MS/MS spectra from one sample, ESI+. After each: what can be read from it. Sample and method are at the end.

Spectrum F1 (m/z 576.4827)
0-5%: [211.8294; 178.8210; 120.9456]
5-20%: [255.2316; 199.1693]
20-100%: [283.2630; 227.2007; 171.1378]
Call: Ion formula C32H66NO7+; adduct and structure open. Class: Glycerolipids. (p = 0.98). Eluted at 9.5 min.
Annotated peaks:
283.2630 = C18H35O2+
255.2316 = C16H31O2+
227.2007 = C14H27O2+
199.1693 = C12H23O2+
171.1378 = C10H19O2+

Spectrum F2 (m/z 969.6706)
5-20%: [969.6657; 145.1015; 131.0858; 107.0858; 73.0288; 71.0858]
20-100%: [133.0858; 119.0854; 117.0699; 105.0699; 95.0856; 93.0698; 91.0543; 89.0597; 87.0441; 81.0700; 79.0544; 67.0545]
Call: Likely formula C48H98O17 ([M+Na]+, ion C48H98NaO17+). This ion alone may not settle the call. (p = 0.90). Eluted at 8.1 min.
Annotated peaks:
969.6657 = C48H98NaO17+ (precursor)
145.1015 = C11H13+
131.0858 = C10H11+
119.0854 = C9H11+
117.0699 = C9H9+
107.0858 = C8H11+
105.0699 = C8H9+
95.0856 = C7H11+
93.0698 = C7H9+
91.0543 = C7H7+
89.0597 = C4H9O2+
87.0441 = C4H7O2+
81.0700 = C6H9+
79.0544 = C6H7+
73.0288 = C3H5O2+
71.0858 = C5H11+
67.0545 = C5H7+

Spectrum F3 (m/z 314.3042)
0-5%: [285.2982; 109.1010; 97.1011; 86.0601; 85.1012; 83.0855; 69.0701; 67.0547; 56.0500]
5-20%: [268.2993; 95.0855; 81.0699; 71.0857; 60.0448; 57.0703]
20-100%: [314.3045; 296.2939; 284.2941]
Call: Ion formula C19H40NO2+; adduct and structure open. (p = 1.00). Eluted at 7.5 min.
Annotated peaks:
314.3045 = C19H40NO2+ (precursor)
296.2939 = C19H38NO+ loss of H2O
284.2941 = C18H38NO+ loss of CH2O
268.2993 = C18H38N+ loss of CH2O2
109.1010 = C8H13+
97.1011 = C7H13+
95.0855 = C7H11+
86.0601 = C4H8NO+
85.1012 = C6H13+
83.0855 = C6H11+
81.0699 = C6H9+
71.0857 = C5H11+
69.0701 = C5H9+
67.0547 = C5H7+
60.0448 = C2H6NO+
57.0703 = C4H9+
56.0500 = C3H6N+
Structure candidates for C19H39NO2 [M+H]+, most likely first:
2-amino-1-hydroxynonadecan-3-one, CCCCCCCCCCCCCCCCC(=O)C(N)CO, p=0.10
something else, p=0.90

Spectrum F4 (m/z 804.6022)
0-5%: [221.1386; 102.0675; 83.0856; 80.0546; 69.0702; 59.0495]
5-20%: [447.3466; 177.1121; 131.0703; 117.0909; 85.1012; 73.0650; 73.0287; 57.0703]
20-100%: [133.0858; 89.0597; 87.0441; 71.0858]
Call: Likely formula C40H82O14 ([M+NH4]+, ion C40H86NO14+). Class: Organooxygen compounds. (p = 0.93). Eluted at 7.5 min.
Annotated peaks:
221.1386 = C10H21O5+
177.1121 = C8H17O4+
131.0703 = C6H11O3+
117.0909 = C6H13O2+
89.0597 = C4H9O2+
87.0441 = C4H7O2+
85.1012 = C6H13+
83.0856 = C6H11+
73.0650 = C4H9O+
73.0287 = C3H5O2+
71.0858 = C5H11+
69.0702 = C5H9+
59.0495 = C3H7O+
57.0703 = C4H9+
Structure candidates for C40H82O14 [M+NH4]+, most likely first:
CCCCCCCCCCCCCCOCCOCCOCCOCCOCCOCCOCCOCCOCCOCCOCCOCCOCCO, p=0.51
something else, p=0.49

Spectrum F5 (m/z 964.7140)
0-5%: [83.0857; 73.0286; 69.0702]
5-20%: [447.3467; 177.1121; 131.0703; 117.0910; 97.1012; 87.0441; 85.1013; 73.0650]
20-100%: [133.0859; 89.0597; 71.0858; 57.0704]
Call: Likely formula C48H98O17 ([M+NH4]+, ion C48H102NO17+). (p = 0.95). Eluted at 8.1 min.
Annotated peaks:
447.3467 = C28H47O4+
177.1121 = C8H17O4+
131.0703 = C6H11O3+
117.0910 = C6H13O2+
97.1012 = C7H13+
89.0597 = C4H9O2+
87.0441 = C4H7O2+
85.1013 = C6H13+
83.0857 = C6H11+
73.0650 = C4H9O+
73.0286 = C3H5O2+
71.0858 = C5H11+
69.0702 = C5H9+
57.0704 = C4H9+
Structure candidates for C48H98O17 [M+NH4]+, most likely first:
CCCCCCCCCCCCCCCCOCCOCCOCCOCCOCCOCCOCCOCCOCCOCCOCCOCCOCCOCCOCCOCCO, p=0.30
something else, p=0.70

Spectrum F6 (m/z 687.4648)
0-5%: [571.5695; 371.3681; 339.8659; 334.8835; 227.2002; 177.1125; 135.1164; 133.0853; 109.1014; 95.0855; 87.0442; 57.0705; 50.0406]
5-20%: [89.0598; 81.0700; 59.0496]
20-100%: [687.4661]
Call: Likely formula C35H68O11 ([M+Na]+, ion C35H68NaO11+). This ion alone may not settle the call. (p = 0.93). Eluted at 8.8 min.
Annotated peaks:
687.4661 = C35H68NaO11+ (precursor)
371.3681 = C27H47+
227.2002 = C14H27O2+
177.1125 = C8H17O4+
135.1164 = C10H15+
109.1014 = C8H13+
95.0855 = C7H11+
89.0598 = C4H9O2+
87.0442 = C4H7O2+
81.0700 = C6H9+
59.0496 = C3H7O+
57.0705 = C4H9+

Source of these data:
Organism: Homo sapiens
Instrument: Q Exactive
Study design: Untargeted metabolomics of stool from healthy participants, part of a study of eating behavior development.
Extract: ethanol-water (9:1)
Clinical group: healthy
Material: stool
Method: C18 RP-UHPLC, Q Exactive, positive mode
Study: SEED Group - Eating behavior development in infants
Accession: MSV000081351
